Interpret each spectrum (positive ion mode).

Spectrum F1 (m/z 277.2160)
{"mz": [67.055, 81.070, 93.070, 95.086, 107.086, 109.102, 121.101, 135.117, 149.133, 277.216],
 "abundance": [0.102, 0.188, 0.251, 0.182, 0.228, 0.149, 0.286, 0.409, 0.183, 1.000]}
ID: Ion formula C18H29O2+; adduct and structure open. Eluted at 968 s.

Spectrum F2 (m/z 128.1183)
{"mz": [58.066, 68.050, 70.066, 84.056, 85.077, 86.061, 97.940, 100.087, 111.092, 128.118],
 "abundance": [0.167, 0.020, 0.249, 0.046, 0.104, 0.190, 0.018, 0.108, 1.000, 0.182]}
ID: Fragments: 111.092 C6H11N2+, 70.066 C4H8N+, 58.066 C3H8N+. Ion formula C6H14N3+; adduct and structure open. Eluted at 952 s.
Chance of each structure for C6H13N3 [M+H]+: 0.10 3-(3-aminopropylamino)propanenitrile, N#CCCNCCCN; 0.06 (2-methyl-1,4,5,6-tetrahydropyrimidin-6-yl)methanamine, CC1=NCCC(CN)N1; 0.84 something else

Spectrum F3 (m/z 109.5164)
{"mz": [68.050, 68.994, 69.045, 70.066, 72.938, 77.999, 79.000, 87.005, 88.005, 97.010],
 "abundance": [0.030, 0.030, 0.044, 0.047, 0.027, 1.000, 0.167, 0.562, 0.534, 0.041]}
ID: Not annotated. Eluted at 962 s.

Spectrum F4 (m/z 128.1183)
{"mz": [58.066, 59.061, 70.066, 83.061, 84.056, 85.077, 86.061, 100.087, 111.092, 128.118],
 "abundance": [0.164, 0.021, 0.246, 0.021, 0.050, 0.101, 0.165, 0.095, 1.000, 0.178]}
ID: Ion formula C6H14N3+; adduct and structure open. Eluted at 973 s.
Chance of each structure for C6H13N3 [M+H]+: 0.10 3-(3-aminopropylamino)propanenitrile, N#CCCNCCCN; 0.06 (2-methyl-1,4,5,6-tetrahydropyrimidin-6-yl)methanamine, CC1=NCCC(CN)N1; 0.84 something else

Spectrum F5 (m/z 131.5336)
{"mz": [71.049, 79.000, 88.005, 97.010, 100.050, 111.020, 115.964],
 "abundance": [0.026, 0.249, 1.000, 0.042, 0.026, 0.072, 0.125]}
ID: No confident match or formula. Eluted at 944 s.

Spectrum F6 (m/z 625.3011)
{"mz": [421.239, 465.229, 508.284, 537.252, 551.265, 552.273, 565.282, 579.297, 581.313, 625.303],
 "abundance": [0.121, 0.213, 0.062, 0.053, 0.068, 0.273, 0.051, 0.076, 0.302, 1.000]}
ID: C36H41N4O6+; most likely C36H40N4O6 as [M+H]+. No structure assigned. Eluted at 973 s.
Chance of each structure for C36H40N4O6 [M+H]+: 0.22 C=Cc1c(C)c2cc3nc(c(CC(=O)OC)c4nc(cc5[nH]c(cc1[nH]2)c(C)c5CC)C(C)=C4C(=O)O)C(CCC(=O)OC)C3C; 0.78 something else

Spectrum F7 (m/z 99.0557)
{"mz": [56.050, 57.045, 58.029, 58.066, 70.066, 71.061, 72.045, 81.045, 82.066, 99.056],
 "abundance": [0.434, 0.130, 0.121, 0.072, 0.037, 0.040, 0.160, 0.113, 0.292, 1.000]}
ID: C4H7N2O+; most likely C4H6N2O as [M+H]+. No structure assigned. Eluted at 979 s.

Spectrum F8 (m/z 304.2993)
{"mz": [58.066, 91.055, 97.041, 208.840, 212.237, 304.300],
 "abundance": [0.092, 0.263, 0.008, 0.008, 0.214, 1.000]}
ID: Main product ions: 212.237 C14H30N+, 91.055 C7H7+, 58.066 C3H8N+. Benzododecinium, CCCCCCCCCCCC[N+](C)(C)Cc1ccccc1 or a close isomer (C21H38N, [M]+). Likely class: Benzene and substituted derivatives. Eluted at 981 s.
Chance of each structure for C21H38N [M]+: 0.97 Benzododecinium, CCCCCCCCCCCC[N+](C)(C)Cc1ccccc1; 0.03 something else

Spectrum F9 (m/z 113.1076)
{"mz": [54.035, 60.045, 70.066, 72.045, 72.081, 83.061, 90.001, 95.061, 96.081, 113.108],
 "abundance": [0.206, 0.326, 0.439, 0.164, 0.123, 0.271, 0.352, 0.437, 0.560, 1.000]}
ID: Ion formula C6H13N2+; adduct and structure open. May be an in-source fragment. Eluted at 972 s.

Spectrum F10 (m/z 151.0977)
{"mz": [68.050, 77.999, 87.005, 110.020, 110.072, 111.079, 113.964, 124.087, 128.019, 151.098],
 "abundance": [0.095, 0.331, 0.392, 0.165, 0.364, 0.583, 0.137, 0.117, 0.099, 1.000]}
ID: Peaks explained: 124.087 C6H10N3+, 110.072 C5H8N3+, 68.050 C4H6N+. Ion formula C7H11N4+; adduct and structure open. Eluted at 980 s.

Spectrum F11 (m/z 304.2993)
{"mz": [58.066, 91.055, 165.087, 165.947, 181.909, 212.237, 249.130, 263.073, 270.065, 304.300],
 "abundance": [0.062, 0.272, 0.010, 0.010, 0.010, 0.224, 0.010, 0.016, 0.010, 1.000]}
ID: Benzododecinium, CCCCCCCCCCCC[N+](C)(C)Cc1ccccc1 or a close isomer (C21H38N, [M]+). Eluted at 971 s.
Chance of each structure for C21H38N [M]+: 0.95 Benzododecinium, CCCCCCCCCCCC[N+](C)(C)Cc1ccccc1; 0.05 something else

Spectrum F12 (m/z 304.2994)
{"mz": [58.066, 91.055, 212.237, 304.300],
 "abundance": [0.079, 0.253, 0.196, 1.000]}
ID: Benzododecinium, CCCCCCCCCCCC[N+](C)(C)Cc1ccccc1 or a close isomer (C21H38N, [M]+). Likely class: Benzene and substituted derivatives. Eluted at 949 s.
Chance of each structure for C21H38N [M]+: 0.97 Benzododecinium, CCCCCCCCCCCC[N+](C)(C)Cc1ccccc1; 0.03 something else

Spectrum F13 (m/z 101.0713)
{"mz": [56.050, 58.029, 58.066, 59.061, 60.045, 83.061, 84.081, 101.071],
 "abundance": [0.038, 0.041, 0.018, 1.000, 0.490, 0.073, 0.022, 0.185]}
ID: Ion formula C4H9N2O+; adduct and structure open. Eluted at 976 s.

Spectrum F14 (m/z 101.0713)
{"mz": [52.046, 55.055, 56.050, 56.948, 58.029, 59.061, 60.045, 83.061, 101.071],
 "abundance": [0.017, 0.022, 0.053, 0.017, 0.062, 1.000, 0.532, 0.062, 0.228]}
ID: Ion formula C4H9N2O+; adduct and structure open. Eluted at 955 s.

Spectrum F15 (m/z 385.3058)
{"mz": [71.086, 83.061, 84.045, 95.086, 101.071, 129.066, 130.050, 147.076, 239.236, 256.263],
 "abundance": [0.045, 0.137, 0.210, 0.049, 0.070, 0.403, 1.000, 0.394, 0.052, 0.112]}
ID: C21H40N2O4, seen as [M+H]+. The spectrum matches Gln-C16:0, CCCCCCCCCCCCCCCC(=O)NC(CCC(N)=O)C(=O)O (MSI level 2). Branching and double-bond position are not determined by this spectrum. Eluted at 977 s.

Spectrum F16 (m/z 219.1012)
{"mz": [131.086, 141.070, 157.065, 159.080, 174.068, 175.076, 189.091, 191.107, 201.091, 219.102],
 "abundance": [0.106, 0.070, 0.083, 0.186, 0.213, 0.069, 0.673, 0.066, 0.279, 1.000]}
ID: Ion formula C13H15O3+; adduct and structure open. Eluted at 981 s.

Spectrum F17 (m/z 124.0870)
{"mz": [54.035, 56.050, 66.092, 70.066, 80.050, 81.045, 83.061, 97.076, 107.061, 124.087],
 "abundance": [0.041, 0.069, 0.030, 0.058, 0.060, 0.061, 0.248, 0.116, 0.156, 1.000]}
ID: Fragment formulas: 107.061 C6H7N2+, 97.076 C5H9N2+, 83.061 C4H7N2+. Ion formula C6H10N3+; adduct and structure open. Eluted at 954 s.

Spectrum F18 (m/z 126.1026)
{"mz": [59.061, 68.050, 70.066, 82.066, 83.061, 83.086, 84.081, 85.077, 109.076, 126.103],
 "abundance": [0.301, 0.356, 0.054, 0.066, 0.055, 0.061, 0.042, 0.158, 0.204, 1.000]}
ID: Ion formula C6H12N3+; adduct and structure open. Eluted at 962 s.

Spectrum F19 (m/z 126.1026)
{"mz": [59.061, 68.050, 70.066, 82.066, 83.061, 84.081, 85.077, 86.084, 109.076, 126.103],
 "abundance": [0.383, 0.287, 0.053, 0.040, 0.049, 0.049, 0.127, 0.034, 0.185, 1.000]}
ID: Ion formula C6H12N3+; adduct and structure open. Eluted at 983 s.

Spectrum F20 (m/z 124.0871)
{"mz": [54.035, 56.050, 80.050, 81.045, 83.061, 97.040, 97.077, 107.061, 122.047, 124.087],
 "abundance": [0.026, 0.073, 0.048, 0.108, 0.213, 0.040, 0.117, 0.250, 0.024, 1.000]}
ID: Ion formula C6H10N3+; adduct and structure open. Eluted at 977 s.

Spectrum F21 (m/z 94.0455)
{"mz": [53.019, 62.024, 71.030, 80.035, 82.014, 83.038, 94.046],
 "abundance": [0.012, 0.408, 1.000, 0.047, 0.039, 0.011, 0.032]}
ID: No annotation. Eluted at 959 s.

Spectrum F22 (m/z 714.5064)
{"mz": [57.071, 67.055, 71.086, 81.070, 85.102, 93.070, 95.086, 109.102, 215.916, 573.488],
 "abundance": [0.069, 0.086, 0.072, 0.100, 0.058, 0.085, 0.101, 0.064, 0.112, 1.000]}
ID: Fragments are those of a phosphatidylethanolamine. Mass fits PE 34:3, C39H72NO8P, as [M+H]+. Eluted at 980 s.

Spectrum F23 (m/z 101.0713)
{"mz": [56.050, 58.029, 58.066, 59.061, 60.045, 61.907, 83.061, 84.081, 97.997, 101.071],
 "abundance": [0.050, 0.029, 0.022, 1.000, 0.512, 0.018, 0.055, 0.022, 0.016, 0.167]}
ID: Fragment formulas: 83.061 C4H7N2+, 60.045 C2H6NO+, 59.061 C2H7N2+, 56.050 C3H6N+. Ion formula C4H9N2O+; adduct and structure open. Eluted at 965 s.

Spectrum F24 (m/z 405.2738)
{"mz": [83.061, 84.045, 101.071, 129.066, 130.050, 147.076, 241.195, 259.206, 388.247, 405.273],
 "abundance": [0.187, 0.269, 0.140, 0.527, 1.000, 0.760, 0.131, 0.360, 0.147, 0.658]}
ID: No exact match. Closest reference: a known compound, CCCCCCCCCCCC(=O)NC(CCC(N)=O)C(=O)O ([M+H]+ 329.2435), shifted by +76.0313 (+C6H4). Formula C23H36N2O4, [M+H]+. The link is tentative. Eluted at 954 s.

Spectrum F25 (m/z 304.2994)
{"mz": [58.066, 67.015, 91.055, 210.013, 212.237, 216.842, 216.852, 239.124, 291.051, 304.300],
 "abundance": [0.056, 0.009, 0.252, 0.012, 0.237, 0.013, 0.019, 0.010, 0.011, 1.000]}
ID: Fragment formulas: 212.237 C14H30N+, 91.055 C7H7+, 58.066 C3H8N+. Benzododecinium, CCCCCCCCCCCC[N+](C)(C)Cc1ccccc1 or a close isomer (C21H38N, [M]+). Eluted at 960 s.
Chance of each structure for C21H38N [M]+: 0.95 Benzododecinium, CCCCCCCCCCCC[N+](C)(C)Cc1ccccc1; 0.05 something else

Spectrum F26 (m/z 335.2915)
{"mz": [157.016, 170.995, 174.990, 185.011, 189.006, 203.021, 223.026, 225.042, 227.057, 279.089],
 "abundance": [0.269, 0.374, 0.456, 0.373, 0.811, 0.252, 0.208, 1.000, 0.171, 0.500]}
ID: Not annotated. Eluted at 972 s.

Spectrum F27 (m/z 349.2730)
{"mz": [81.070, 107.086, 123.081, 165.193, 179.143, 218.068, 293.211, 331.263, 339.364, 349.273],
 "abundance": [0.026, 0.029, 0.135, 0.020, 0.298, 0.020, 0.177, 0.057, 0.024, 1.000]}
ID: Ion formula C22H37O3+; adduct and structure open. Eluted at 951 s.

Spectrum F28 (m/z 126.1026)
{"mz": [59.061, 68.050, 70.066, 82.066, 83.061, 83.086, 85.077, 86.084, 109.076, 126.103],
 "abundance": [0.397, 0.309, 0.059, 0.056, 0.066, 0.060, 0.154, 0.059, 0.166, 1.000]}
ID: Ion formula C6H12N3+; adduct and structure open. Eluted at 950 s.

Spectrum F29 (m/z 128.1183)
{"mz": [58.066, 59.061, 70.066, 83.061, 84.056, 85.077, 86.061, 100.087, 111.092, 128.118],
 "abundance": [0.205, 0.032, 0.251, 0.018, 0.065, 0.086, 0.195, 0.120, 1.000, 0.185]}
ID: Ion formula C6H14N3+; adduct and structure open. Eluted at 963 s.
Chance of each structure for C6H13N3 [M+H]+: 0.10 3-(3-aminopropylamino)propanenitrile, N#CCCNCCCN; 0.06 (2-methyl-1,4,5,6-tetrahydropyrimidin-6-yl)methanamine, CC1=NCCC(CN)N1; 0.84 something else

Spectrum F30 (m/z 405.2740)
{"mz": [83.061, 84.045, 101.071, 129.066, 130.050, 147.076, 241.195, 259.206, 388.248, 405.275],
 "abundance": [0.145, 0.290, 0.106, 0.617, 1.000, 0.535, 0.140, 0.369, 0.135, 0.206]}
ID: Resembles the [M+H]+ spectrum of FA 20:3 amide of glutamine (m/z 435.3217); the precursor differs by -C2H6. So [M+H]+ of C23H36N2O4. Treat the relationship as a lead only. Eluted at 977 s.

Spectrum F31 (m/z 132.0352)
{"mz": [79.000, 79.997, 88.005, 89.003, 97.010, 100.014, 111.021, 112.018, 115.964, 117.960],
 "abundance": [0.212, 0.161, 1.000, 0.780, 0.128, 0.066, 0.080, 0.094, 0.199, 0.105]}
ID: Unknown. Eluted at 977 s.

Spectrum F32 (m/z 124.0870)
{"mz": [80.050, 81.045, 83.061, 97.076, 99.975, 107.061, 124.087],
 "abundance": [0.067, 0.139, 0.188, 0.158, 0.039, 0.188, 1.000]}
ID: Ion formula C6H10N3+; adduct and structure open. Eluted at 944 s.

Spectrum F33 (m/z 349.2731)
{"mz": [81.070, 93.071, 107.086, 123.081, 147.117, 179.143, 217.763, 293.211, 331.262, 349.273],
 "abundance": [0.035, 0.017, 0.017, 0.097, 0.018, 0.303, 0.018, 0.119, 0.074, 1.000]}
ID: Ion formula C22H37O3+; adduct and structure open. Eluted at 971 s.

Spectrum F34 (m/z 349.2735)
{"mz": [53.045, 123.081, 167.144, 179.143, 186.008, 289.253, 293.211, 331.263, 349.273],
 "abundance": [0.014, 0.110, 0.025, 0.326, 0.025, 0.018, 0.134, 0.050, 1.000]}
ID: Fragments: 331.263 C22H35O2+, 293.211 C18H29O3+, 179.143 C12H19O+, 123.081 C8H11O+. Ion formula C22H37O3+; adduct and structure open. Eluted at 982 s.

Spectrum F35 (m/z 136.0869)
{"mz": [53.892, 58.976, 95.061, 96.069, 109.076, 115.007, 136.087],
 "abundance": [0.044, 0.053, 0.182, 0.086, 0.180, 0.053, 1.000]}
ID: Main product ions: 109.076 C6H9N2+, 95.061 C5H7N2+. Ion formula C7H10N3+; adduct and structure open. Eluted at 976 s.

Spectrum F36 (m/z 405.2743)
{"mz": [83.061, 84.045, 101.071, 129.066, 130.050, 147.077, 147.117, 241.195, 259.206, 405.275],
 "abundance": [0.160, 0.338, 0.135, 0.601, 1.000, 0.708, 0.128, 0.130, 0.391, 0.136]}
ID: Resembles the [M+H]+ spectrum of a known compound (CCCCCCCCCCCC(=O)NC(CCC(N)=O)C(=O)O, m/z 329.2435); the precursor differs by +C6H4. That gives C23H36N2O4 ([M+H]+). The scaffold is a hypothesis. Eluted at 966 s.

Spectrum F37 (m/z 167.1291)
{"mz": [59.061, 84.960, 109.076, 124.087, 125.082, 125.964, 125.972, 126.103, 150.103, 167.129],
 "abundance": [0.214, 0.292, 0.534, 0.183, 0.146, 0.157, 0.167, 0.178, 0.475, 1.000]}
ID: Ion formula C8H15N4+; adduct and structure open. Eluted at 982 s.

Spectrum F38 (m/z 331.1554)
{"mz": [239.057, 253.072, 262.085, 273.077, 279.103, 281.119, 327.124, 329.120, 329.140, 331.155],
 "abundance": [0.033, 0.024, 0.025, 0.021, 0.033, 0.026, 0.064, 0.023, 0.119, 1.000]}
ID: No annotation. Eluted at 968 s.

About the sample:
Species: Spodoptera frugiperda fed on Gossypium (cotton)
Acquired on: Q Exactive
Preparation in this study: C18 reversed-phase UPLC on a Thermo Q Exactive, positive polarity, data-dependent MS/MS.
Material: larval midgut content
Method: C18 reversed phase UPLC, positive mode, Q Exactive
Dataset: Massive Cotton pos gutcontent faeces
MassIVE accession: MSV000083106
